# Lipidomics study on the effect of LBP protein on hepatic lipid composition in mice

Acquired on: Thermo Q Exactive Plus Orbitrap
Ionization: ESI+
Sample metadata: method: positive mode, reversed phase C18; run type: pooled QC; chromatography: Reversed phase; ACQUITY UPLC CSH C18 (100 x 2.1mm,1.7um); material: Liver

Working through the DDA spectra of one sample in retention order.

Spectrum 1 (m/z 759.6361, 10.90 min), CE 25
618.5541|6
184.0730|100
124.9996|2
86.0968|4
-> [M+H]+ of SM 38:1;O2, C43H87N2O6P. Confidence 1.00.
Fragment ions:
86.0968: C5H12N+
184.0730: C5H15NO4P+

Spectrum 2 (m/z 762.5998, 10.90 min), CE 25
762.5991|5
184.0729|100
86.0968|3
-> Ion C42H85NO8P+, likely [M+H]+ of C42H84NO8P; structure open. Confidence 1.00.
Fragment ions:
184.0729: C5H15NO4P+
762.5991: precursor

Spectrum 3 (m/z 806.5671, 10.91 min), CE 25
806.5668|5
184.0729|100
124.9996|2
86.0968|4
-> [M+H]+ of PC 38:6, C46H80NO8P. Confidence 0.96.
Fragment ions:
86.0968: C5H12N+
184.0729: C5H15NO4P+
806.5668: precursor

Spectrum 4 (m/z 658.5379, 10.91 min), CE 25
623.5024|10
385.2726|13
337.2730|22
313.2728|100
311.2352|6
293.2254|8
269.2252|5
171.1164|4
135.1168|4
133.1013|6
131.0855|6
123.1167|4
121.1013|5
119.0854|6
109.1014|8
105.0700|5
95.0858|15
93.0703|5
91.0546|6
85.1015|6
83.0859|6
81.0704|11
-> DG 16:0_22:6, C41H68O5, [M+NH4]+; diacylglycerol by its class-specific fragments.
Fragment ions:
81.0704: C6H9+
83.0859: C6H11+
85.1015: C6H13+
91.0546: C7H7+
93.0703: C7H9+
95.0858: C7H11+
105.0700: C8H9+
109.1014: C8H13+
119.0854: C9H11+
121.1013: C9H13+
123.1167: C9H15+
131.0855: C10H11+
133.1013: C10H13+
135.1168: C10H15+
171.1164: C13H15+
337.2730: C21H37O3+
623.5024: C41H67O4+ (H2O + NH3 lost)

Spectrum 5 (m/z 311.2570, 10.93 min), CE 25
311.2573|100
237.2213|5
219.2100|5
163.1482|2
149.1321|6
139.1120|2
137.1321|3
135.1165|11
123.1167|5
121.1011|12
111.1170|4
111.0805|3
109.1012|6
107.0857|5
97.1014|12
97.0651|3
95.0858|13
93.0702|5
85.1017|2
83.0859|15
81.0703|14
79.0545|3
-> Ion formula C19H35O3+; adduct and structure open. Confidence 1.00.
Fragment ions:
79.0545: C6H7+
81.0703: C6H9+
83.0859: C6H11+
85.1017: C6H13+
93.0702: C7H9+
95.0858: C7H11+
97.0651: C6H9O+
97.1014: C7H13+
107.0857: C8H11+
109.1012: C8H13+
111.0805: C7H11O+
111.1170: C8H15+
121.1011: C9H13+ (C10H22O3 lost)
123.1167: C9H15+ (C10H20O3 lost)
135.1165: C10H15+ (C9H20O3 lost)
137.1321: C10H17+ (C9H18O3 lost)
139.1120: C9H15O+ (C10H20O2 lost)
149.1321: C11H17+ (C8H18O3 lost)
163.1482: C12H19+ (C7H16O3 lost)
237.2213: C16H29O+ (C3H6O2 lost)
311.2573: precursor

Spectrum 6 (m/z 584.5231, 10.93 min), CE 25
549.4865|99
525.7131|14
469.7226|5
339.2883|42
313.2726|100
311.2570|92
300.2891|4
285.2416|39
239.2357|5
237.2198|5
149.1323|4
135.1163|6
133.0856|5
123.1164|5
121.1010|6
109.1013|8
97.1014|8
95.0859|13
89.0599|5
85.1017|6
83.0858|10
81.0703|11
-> Fragments are those of a diacylglycerol. Mass fits DG 32:1, C35H66O5, as [M+NH4]+.
Fragment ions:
81.0703: C6H9+
83.0858: C6H11+
85.1017: C6H13+
95.0859: C7H11+
97.1014: C7H13+
109.1013: C8H13+
121.1010: C9H13+
123.1164: C9H15+
135.1163: C10H15+
149.1323: C11H17+
300.2891: C18H38NO2+
549.4865: C35H65O4+ (H2O + NH3 lost)

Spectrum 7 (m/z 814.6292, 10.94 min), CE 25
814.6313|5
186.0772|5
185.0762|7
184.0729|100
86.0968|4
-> Level 3: PC 38:2 | C46H88NO8P | [M+H]+.
Fragment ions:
184.0729: C5H15NO4P+
186.0772: C8H12NO4+
814.6313: precursor

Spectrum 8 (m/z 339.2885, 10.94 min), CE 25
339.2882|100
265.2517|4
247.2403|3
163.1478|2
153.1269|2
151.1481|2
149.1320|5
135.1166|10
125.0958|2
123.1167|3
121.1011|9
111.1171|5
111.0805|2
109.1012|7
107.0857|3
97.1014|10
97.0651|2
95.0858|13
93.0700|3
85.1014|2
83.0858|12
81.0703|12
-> Ion formula C21H39O3+; adduct and structure open. May be an in-source fragment. Confidence 1.00.
Fragment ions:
81.0703: C6H9+
83.0858: C6H11+
85.1014: C6H13+
93.0700: C7H9+
95.0858: C7H11+
97.0651: C6H9O+
97.1014: C7H13+
107.0857: C8H11+
109.1012: C8H13+
111.0805: C7H11O+
111.1171: C8H15+
121.1011: C9H13+
123.1167: C9H15+
125.0958: C8H13O+
135.1166: C10H15+
149.1320: C11H17+ (C10H22O3 lost)
151.1481: C11H19+ (C10H20O3 lost)
153.1269: C10H17O+ (C11H22O2 lost)
163.1478: C12H19+ (C9H20O3 lost)
339.2882: precursor

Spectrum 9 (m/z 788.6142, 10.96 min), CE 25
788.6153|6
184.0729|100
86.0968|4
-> Ion C44H87NO8P+, likely [M+H]+ of C44H86NO8P; structure open. Class: Glycerophospholipids. Confidence 0.99.
Fragment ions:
184.0729: C5H15NO4P+
788.6153: precursor

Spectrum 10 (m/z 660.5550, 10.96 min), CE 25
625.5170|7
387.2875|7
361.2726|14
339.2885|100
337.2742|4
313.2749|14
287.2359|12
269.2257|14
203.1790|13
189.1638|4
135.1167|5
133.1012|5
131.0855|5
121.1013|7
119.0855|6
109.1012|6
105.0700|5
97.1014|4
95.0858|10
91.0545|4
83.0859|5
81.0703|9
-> Level 3: DG 38:5 | C41H70O5 | [M+NH4]+.
Fragment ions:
81.0703: C6H9+
83.0859: C6H11+
91.0545: C7H7+
95.0858: C7H11+
97.1014: C7H13+
105.0700: C8H9+
109.1012: C8H13+
119.0855: C9H11+
121.1013: C9H13+
131.0855: C10H11+
133.1012: C10H13+
135.1167: C10H15+
189.1638: C14H21+
203.1790: C15H23+
313.2749: C19H37O3+
337.2742: C21H37O3+

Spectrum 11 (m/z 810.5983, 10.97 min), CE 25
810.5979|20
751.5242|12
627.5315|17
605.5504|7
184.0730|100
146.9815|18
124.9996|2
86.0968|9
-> Ion formula C44H86NNaO8P+; adduct and structure open. Confidence 0.95.
Fragment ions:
86.0968: C5H12N+
146.9815: C2H5NaO4P+
627.5315: C39H72NaO4+ (C5H14NO4P lost)
751.5242: C41H77NaO8P+ (C3H9N lost)
810.5979: precursor

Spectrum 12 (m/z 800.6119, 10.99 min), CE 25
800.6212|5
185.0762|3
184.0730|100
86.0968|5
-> Ion formula C45H87NO8P+; adduct and structure open. Class: Glycerophospholipids. Confidence 1.00.
Fragment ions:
86.0968: C5H12N+
184.0730: C5H15NO4P+
800.6212: precursor

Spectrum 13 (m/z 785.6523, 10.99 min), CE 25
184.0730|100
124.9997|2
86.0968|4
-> Ion C45H90N2O6P+, likely [M+H]+ of C45H89N2O6P; structure open. Confidence 0.92.
Fragment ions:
184.0730: C5H15NO4P+

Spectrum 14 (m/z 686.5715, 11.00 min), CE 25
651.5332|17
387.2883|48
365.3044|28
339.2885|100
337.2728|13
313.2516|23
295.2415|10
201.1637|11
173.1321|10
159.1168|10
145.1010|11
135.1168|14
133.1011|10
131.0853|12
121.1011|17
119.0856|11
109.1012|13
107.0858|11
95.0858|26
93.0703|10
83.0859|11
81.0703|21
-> Head-group and chain ions give diacylglycerol: DG 18:1_22:5, C43H72O5, [M+NH4]+.
Fragment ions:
81.0703: C6H9+
83.0859: C6H11+
93.0703: C7H9+
95.0858: C7H11+
107.0858: C8H11+
109.1012: C8H13+
119.0856: C9H11+
121.1011: C9H13+
131.0853: C10H11+
133.1011: C10H13+
135.1168: C10H15+
145.1010: C11H13+
159.1168: C12H15+
173.1321: C13H17+
201.1637: C15H21+
295.2415: C22H31+
365.3044: C23H41O3+
651.5332: C43H71O4+ (H2O + NH3 lost)

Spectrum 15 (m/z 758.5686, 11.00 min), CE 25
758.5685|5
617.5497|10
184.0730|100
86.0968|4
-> Ion formula C42H81NO8P+; adduct and structure open. Confidence 1.00.
Fragment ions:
184.0730: C5H15NO4P+
617.5497: C40H73O4+ (C2H8NO4P lost)
758.5685: precursor

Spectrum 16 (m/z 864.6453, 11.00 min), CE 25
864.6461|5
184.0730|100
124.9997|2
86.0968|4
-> Ion C50H91NO8P+, likely [M+H]+ of C50H90NO8P; structure open. Confidence 1.00.
Fragment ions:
86.0968: C5H12N+
184.0730: C5H15NO4P+
864.6461: precursor

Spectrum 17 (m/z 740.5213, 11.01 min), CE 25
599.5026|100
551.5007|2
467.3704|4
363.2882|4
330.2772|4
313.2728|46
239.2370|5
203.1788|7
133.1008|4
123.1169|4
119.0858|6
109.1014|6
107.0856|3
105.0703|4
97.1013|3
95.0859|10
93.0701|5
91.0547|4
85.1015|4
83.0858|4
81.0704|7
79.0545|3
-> Lipid: PE 36:4 (C41H74NO8P, [M+H]+).
Fragment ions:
81.0704: C6H9+
83.0858: C6H11+
91.0547: C7H7+
93.0701: C7H9+
95.0859: C7H11+
109.1014: C8H13+
119.0858: C9H11+
133.1008: C10H13+
239.2370: C16H31O+
599.5026: C39H67O4+ (C2H8NO4P lost)

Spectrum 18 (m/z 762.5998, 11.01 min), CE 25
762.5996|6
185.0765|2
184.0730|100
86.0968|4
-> PC 34:0, C42H84NO8P, [M+H]+; phosphatidylcholine by its class-specific fragments.
Fragment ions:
184.0730: C5H15NO4P+
762.5996: precursor

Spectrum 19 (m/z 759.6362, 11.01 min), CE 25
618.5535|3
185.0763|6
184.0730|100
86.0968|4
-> Fragments are those of a sphingomyelin. Mass fits SM 38:1;O2, C43H87N2O6P, as [M+H]+.
Fragment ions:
184.0730: C5H15NO4P+

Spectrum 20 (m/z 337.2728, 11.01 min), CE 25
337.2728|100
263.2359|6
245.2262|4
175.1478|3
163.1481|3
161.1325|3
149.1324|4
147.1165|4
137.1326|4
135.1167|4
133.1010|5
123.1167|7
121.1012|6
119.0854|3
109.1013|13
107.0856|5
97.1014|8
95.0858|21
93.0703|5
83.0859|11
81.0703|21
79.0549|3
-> Ion formula C21H37O3+; adduct and structure open. May be an in-source fragment. Confidence 1.00.
Fragment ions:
79.0549: C6H7+
81.0703: C6H9+
83.0859: C6H11+
93.0703: C7H9+
95.0858: C7H11+
97.1014: C7H13+
107.0856: C8H11+
109.1013: C8H13+
119.0854: C9H11+
121.1012: C9H13+
123.1167: C9H15+
133.1010: C10H13+
135.1167: C10H15+
137.1326: C10H17+
147.1165: C11H15+ (C10H22O3 lost)
149.1324: C11H17+ (C10H20O3 lost)
161.1325: C12H17+ (C9H20O3 lost)
163.1481: C12H19+ (C9H18O3 lost)
175.1478: C13H19+ (C8H18O3 lost)
245.2262: C18H29+ (C3H8O3 lost)
337.2728: precursor

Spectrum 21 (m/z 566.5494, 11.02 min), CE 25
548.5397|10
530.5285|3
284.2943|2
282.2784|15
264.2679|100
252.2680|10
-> Head-group and chain ions give ceramide: Cer 18:1;O2/18:0, C36H71NO3, [M+H]+. Double-bond positions are not determined.
Fragment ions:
252.2680: C17H34N+
548.5397: C36H70NO2+ (H2O lost)

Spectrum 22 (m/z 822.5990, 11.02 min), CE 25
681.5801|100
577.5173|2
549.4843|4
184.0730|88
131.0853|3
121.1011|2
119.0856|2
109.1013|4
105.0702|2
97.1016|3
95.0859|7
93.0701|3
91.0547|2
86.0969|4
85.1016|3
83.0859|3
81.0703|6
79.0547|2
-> Ion formula C45H86NNaO8P+; adduct and structure open. Another ion of the same compound would help confirm this. Confidence 0.94.
Fragment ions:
81.0703: C6H9+
86.0969: C5H12N+
95.0859: C7H11+
681.5801: C43H78NaO4+ (C2H8NO4P lost)

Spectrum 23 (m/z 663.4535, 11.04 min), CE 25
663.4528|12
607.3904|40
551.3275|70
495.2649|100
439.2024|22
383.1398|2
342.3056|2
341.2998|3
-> Putatively Tris(2,4-di-tert-butylphenyl)phosphate (C42H63O4P, [M+H]+): CC(C)(C)c1ccc(OP(=O)(Oc2ccc(C(C)(C)C)cc2C(C)(C)C)Oc2ccc(C(C)(C)C)cc2C(C)(C)C)c(C(C)(C)C)c1.
Fragment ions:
383.1398: C22H24O4P+
439.2024: C26H32O4P+
495.2649: C30H40O4P+ (C12H24 lost)
551.3275: C34H48O4P+ (C8H16 lost)
607.3904: C38H56O4P+ (C4H8 lost)
663.4528: precursor

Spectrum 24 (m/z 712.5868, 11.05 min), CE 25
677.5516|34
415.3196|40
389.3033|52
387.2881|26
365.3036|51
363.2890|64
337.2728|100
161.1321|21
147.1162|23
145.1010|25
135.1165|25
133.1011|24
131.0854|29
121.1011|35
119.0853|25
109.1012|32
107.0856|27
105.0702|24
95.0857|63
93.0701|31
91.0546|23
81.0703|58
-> Fragments are those of a diacylglycerol. Mass fits DG 42:7, C45H74O5, as [M+NH4]+.
Fragment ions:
81.0703: C6H9+
91.0546: C7H7+
93.0701: C7H9+
95.0857: C7H11+
105.0702: C8H9+
107.0856: C8H11+
109.1012: C8H13+
119.0853: C9H11+
121.1011: C9H13+
131.0854: C10H11+
133.1011: C10H13+
135.1165: C10H15+
145.1010: C11H13+
147.1162: C11H15+
161.1321: C12H17+
363.2890: C23H39O3+
677.5516: C45H73O4+ (H2O + NH3 lost)

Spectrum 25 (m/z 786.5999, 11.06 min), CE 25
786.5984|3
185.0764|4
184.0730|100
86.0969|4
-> Ion formula C44H85NO8P+; adduct and structure open. Class: Glycerophospholipids. Confidence 1.00.
Fragment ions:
184.0730: C5H15NO4P+
786.5984: precursor
